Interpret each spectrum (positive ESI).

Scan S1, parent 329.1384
85.065 14 C5H9O+
144.842 1
149.060 6 C9H9O2+
159.044 2
171.079 4
173.058 1
174.839 1
175.040 27 C10H7O3+
176.044 1
181.063 2
184.048 2
188.042 1
189.021 2
189.055 2
189.092 1
199.042 3
199.075 6 C13H11O2+
203.076 1
217.084 5 C13H13O3+
224.215 1
227.070 62 C14H11O3+
228.073 3
229.083 1
245.081 100 C14H13O4+ loss of C5H8O
246.084 12
247.088 3
264.085 1
271.088 1
304.150 1
315.128 1
327.168 1
329.137 59 C19H21O5+ (precursor)
Result: The ion is C19H21O5+. Elutes at 354 s.
Possible structures for C19H22O6 [M+H-H2O]+ (probability): 0.13 CC(C)CC(=O)OC1C(O)c2c(ccc3ccc(=O)oc23)OC1(C)C; 0.87 something else

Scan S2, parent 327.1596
129.065 3
153.067 3
158.069 3
165.069 3 C13H9+
173.072 3
182.111 3
182.902 4
183.083 5
187.036 7
192.135 5
199.066 3
211.071 8
213.058 5
217.052 3
228.078 3
229.048 5 C13H9O4+ loss of C7H14
229.087 3 C14H13O3+ loss of C6H10O
230.061 3
238.063 3
239.047 5
239.069 14 C15H11O3+ loss of C5H12O
241.049 10 C14H9O4+ loss of C6H14
243.068 7
253.082 10
254.096 3
255.066 8 C15H11O4+ loss of C5H12
259.094 6 C15H15O4+ loss of C5H8
271.098 19 C16H15O4+ loss of C4H8
272.103 4
275.200 3
285.110 24 C17H17O4+ loss of C3H6
295.133 5 C19H19O3+ loss of CH4O
296.132 3
297.112 31 C18H17O4+ loss of C2H6
298.122 5
327.159 100 C20H23O4+ (precursor)
Result: Ion C20H23O4+, likely [M+H]+ of C20H22O4; structure open. Elutes at 337 s.
Possible structures for C20H22O4 [M+H]+ (probability): 0.14 Dentatin, C=CC(C)(C)c1c2c(c(OC)c3ccc(=O)oc13)C=CC(C)(C)O2; 0.14 C=CC(C)(C)c1c(OC)c2c(c3ccc(=O)oc13)OC(C)(C)C=C2; 0.72 something else

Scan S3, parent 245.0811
102.971 6
121.098 7
136.984 7
143.049 6 C10H7O+
159.079 6 C11H11O+ loss of C3H2O3
171.077 8
175.039 62 C10H7O3+ loss of C4H6O
176.044 5
177.143 5
180.091 4
187.033 7
189.053 5 C11H9O3+ loss of C3H4O
199.079 6
203.071 6 C12H11O3+ loss of C2H2O
217.099 16
227.133 5
228.066 7
229.046 9
229.086 7
245.080 100 C14H13O4+ (precursor)
Result: The ion is C14H13O4+. May be an in-source fragment. Elutes at 355 s.

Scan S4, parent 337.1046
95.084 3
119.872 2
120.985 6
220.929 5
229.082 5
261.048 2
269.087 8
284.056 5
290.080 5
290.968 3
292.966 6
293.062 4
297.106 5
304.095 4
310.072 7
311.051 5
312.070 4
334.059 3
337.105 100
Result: Unassigned. Elutes at 367 s.

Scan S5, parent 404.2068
77.040 2
81.033 2
83.048 2
85.019 1
93.074 2
99.044 1
105.006 1
105.070 100 C8H9+
106.073 9
111.045 3
119.045 1
119.084 1
121.065 54 C8H9O+
122.068 5
127.042 1
129.029 1
129.054 8 C6H9O3+
147.065 19 C6H11O4+
155.143 1
159.079 1
249.115 1
267.057 1
267.122 29 C14H19O5+
268.127 4
281.098 3
291.035 1
302.125 1
362.356 1
369.178 1
371.104 3
387.090 1
387.180 73 C22H27O6+ loss of NH3
388.185 11
Result: Ion C22H30NO6+, likely [M+NH4]+ of C22H26O6; structure open. Elutes at 321 s.
Possible structures for C22H26O6 [M+NH4]+ (probability): 0.47 Cc1ccc(C2OC3COC(c4ccc(C)cc4)OC3C(C(O)CO)O2)cc1; 0.06 Cc1cccc(C2OC3COC(c4cccc(C)c4)OC3C(C(O)CO)O2)c1; 0.05 Cc1ccccc1C1OC2COC(c3ccccc3C)OC2C(C(O)CO)O1; 0.04 Cc1ccc(C2OCC(C3OC(c4ccc(C)cc4)OC3C(O)CO)O2)cc1; 0.38 something else

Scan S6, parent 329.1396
128.062 8
129.071 15 C10H9+
132.053 5
143.050 5 C10H7O+
148.050 6
149.036 7
149.058 13 C9H9O2+
155.063 5
155.078 4
157.067 8
166.076 5
171.084 19
175.038 26 C10H7O3+
176.045 5
181.065 5 C13H9O+
185.058 12 C12H9O2+
199.075 55 C13H11O2+
200.079 8
204.898 7
216.069 5
225.042 5
226.977 7
227.037 10
227.070 100 C14H11O3+
228.048 6
228.073 16
243.070 4
245.080 70 C14H13O4+ loss of C5H8O
246.081 16
246.133 5
264.919 4
285.055 5
296.928 8
303.922 6
313.672 8
329.136 21 C19H21O5+ (precursor)
Result: The ion is C19H21O5+. Elutes at 394 s.
Possible structures for C19H22O6 [M+H-H2O]+ (probability): 0.08 CC(C)CC(=O)OC1C(O)c2c(ccc3ccc(=O)oc23)OC1(C)C; 0.05 CC(C)CC(=O)OC1c2c(ccc3ccc(=O)oc23)OC(C)(C)C1O; 0.87 something else

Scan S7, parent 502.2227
131.047 1
159.045 2
173.060 1
175.038 3
187.040 3
189.054 14 C11H9O3+
190.059 2
201.055 5 C12H9O3+
212.082 1
243.102 100 C15H15O3+
244.105 15
245.109 1
259.097 3
260.130 2
262.075 1
265.084 14 C17H13O3+
280.088 1
392.128 2
Result: The ion is C30H32NO6+. Another ion of the same compound would help confirm this. Elutes at 365 s.

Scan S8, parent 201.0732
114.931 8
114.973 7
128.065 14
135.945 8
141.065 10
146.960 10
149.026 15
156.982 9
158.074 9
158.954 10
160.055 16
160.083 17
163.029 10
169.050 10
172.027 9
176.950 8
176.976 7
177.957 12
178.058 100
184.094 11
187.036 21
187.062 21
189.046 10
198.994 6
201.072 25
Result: No annotation. Elutes at 400 s.

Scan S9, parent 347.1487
80.947 2
84.878 2
85.064 10 C5H9O+
86.071 2
119.053 1
143.085 1
147.047 1
151.016 2
159.045 3
165.134 2
175.038 20 C10H7O3+
176.041 4
184.052 3
187.038 4
189.064 2
191.031 4
199.042 1
199.077 9 C13H11O2+
203.032 4
203.070 2
204.081 1
215.070 2
217.085 7 C13H13O3+
227.071 53 C14H11O3+
228.032 1
228.077 7
245.081 100 C14H13O4+
246.083 10
247.076 1
288.917 1
327.015 1
329.140 47 C19H21O5+ loss of H2O
330.104 2
330.144 12
331.149 3
347.146 3 C19H23O6+ (precursor)
Result: The ion is C19H23O6+. Elutes at 354 s.

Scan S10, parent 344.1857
85.066 6 C5H9O+
123.021 5
135.045 5 C8H7O2+
169.063 4 C12H9O+
173.096 4
181.060 4
182.068 4
188.071 38 C11H10NO2+
189.034 4
189.060 13
189.163 4 C14H21+
200.069 25 C12H10NO2+
200.108 10 C13H14NO+
212.071 10 C13H10NO2+
214.126 4
215.036 6
224.106 6 C15H14NO+
230.913 4
231.105 4
241.089 13
242.117 100 C15H16NO2+
243.117 11 C19H15+
259.092 14
260.098 10
260.131 21
268.913 5
274.078 5
285.115 21
286.063 5
293.954 5
297.066 6
327.118 4
327.140 5
329.147 10
331.037 6
344.187 100 C20H26NO4+ (precursor)
Result: The ion is C20H26NO4+. Elutes at 330 s.

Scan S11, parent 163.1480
79.054 2 C6H7+ loss of C6H12
80.954 1
81.070 18 C6H9+ loss of C6H10
91.058 1
93.070 1
95.087 2
105.044 1
105.073 1
107.086 36 C8H11+ loss of C4H8
108.089 1
119.974 1
121.101 3 C9H13+ loss of C3H6
122.103 1
135.118 2
147.109 1
163.148 100 C12H19+ (precursor)
Result: The ion is C12H19+. Elutes at 482 s.

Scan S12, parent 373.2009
155.083 2
173.061 1
181.070 1
185.058 2
203.033 2
211.075 3
214.068 1
215.068 1
217.049 2
225.090 2
227.063 1
228.076 1
229.049 1
231.069 1
239.070 15
240.073 2
241.045 3
241.085 1
242.050 2
243.072 2
253.090 3
255.065 3
259.092 4
267.102 1
269.080 1
271.096 21 C16H15O4+
272.098 3
285.112 16 C17H17O4+ loss of C5H12O
286.117 2
297.114 12
298.114 1
327.158 100 C20H23O4+ loss of C2H6O
328.163 20
329.168 2
371.169 2
373.203 6 C22H29O5+ (precursor)
Result: Ion C22H29O5+, likely [M+H]+ of C22H28O5; structure open. Elutes at 457 s.

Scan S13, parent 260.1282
115.054 1 C9H7+
128.061 2
131.050 14 C9H7O+
145.067 3
155.065 1
155.079 1
159.045 7 C10H7O2+
161.058 1 C10H9O2+ loss of C5H9NO
172.053 1
173.061 7
175.040 8 C10H7O3+ loss of C5H11N
186.041 1
187.039 7 C11H7O3+ loss of C4H11N
188.041 2
189.054 29 C11H9O3+ loss of C4H9N
190.059 4
197.054 2
197.098 2
199.037 1
199.077 2
200.082 1
201.054 13 C12H9O3+ loss of C3H9N
202.057 2
203.070 3 C12H11O3+ loss of C3H7N
210.065 3
212.082 2
213.054 4
215.069 3 C13H11O3+ loss of C2H7N
217.048 1
227.066 2
229.052 8
230.054 1
243.101 100 C15H15O3+ loss of NH3
244.056 1
244.104 27
245.104 2
Result: Level 3: related to the [M+NH4]+ ion of Auraptenol, C=C(C)C(O)Cc1c(OC)ccc2ccc(=O)oc12, with -H2O (-18.0106 Da). Ion formula C15H18NO3+. The link is tentative. Elutes at 364 s.

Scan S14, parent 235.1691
123.043 2 C7H7O2+
137.068 1
170.961 1
178.813 1
179.105 13 C11H15O2+ loss of C4H8
179.994 1
180.110 1
180.780 1
190.012 2
192.957 2
194.956 1
206.972 2
212.930 1
213.921 1
219.137 1 C14H19O2+ loss of CH4
222.904 2
235.168 100 C15H23O2+ (precursor)
Result: Ion C15H23O2+, likely [M+H]+ of C15H22O2; structure open. Elutes at 428 s.

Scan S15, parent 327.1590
91.018 2
105.037 3
155.087 4
183.083 3
185.057 3
191.035 5 C10H7O4+
197.098 4
203.038 3
212.078 4
213.056 5 C13H9O3+
217.049 6 C12H9O4+
218.100 2
219.781 2
225.095 3
226.070 2
229.047 4
239.068 18 C15H11O3+ loss of C5H12O
241.048 13 C14H9O4+ loss of C6H14
253.085 2 C16H13O3+ loss of C4H10O
254.084 3
255.064 4 C15H11O4+ loss of C5H12
255.102 4 C16H15O3+ loss of C4H8O
257.079 3 C15H13O4+ loss of C5H10
259.093 4
271.099 7
273.110 3 C16H17O4+ loss of C4H6
281.116 5 C18H17O3+ loss of C2H6O
282.098 2
285.107 15
286.114 3
296.241 2
297.112 20 C18H17O4+ loss of C2H6
298.115 2
311.123 4
325.143 2
327.159 100 C20H23O4+ (precursor)
Result: Ion C20H23O4+, likely [M+H]+ of C20H22O4; structure open. Elutes at 458 s.
Possible structures for C20H22O4 [M+H]+ (probability): 0.08 Dentatin, C=CC(C)(C)c1c2c(c(OC)c3ccc(=O)oc13)C=CC(C)(C)O2; 0.08 C=CC(C)(C)c1c(OC)c2c(c3ccc(=O)oc13)OC(C)(C)C=C2; 0.84 something else

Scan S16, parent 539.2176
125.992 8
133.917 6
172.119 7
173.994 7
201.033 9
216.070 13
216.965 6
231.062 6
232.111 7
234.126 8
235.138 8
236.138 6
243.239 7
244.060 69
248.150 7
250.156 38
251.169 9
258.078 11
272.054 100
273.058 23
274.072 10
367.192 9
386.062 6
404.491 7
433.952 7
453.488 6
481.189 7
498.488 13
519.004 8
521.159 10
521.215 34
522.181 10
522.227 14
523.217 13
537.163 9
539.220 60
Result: Unknown. Elutes at 469 s.

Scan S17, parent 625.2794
160.050 1
183.950 1
187.036 1
187.939 2
188.026 1
203.030 2
215.032 2
215.069 2
215.108 2
217.036 2
221.046 1
229.053 4
229.105 1
243.067 2
255.101 3
257.079 17 C15H13O4+
258.086 4
259.101 2
267.935 2
271.096 12 C16H15O4+
285.153 2
288.013 2
288.921 2
289.944 4
298.116 2
313.143 100 C19H21O4+
314.145 17
411.811 2
415.111 1
469.349 1
477.984 2
540.006 3
558.020 2
558.052 2
622.031 32
623.030 8
Result: The ion is C38H41O8+. Elutes at 408 s.

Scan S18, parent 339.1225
81.070 1
121.032 1
121.077 1
123.043 1
123.079 1
133.033 1
135.047 1
139.006 1
145.063 1
147.045 2
149.060 2
161.967 1
167.032 1
173.062 1
177.017 6 C9H5O4+
177.055 2
179.033 1
191.072 2
192.074 1
195.069 2
201.053 2 C12H9O3+
219.064 59 C12H11O4+
220.070 5
221.071 1
237.075 2
245.069 1
267.897 1
272.815 1
297.117 1
336.071 1
337.103 19
337.284 1
339.123 100 C20H19O5+ (precursor)
Result: Ion C20H19O5+, likely [M+H]+ of C20H18O5; structure open. Elutes at 403 s.

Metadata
Organism: Citrus sinensis
Mass spectrometer: maXis 4G
Preparation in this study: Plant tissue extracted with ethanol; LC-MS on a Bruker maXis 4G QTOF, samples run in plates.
Run details: health: Sick; material: Roots; hlb disease rating: 4; strain: Ruby Red; genotype: rootstock: 897 (Cleo x Flying Dragon Trifoliate)
Title: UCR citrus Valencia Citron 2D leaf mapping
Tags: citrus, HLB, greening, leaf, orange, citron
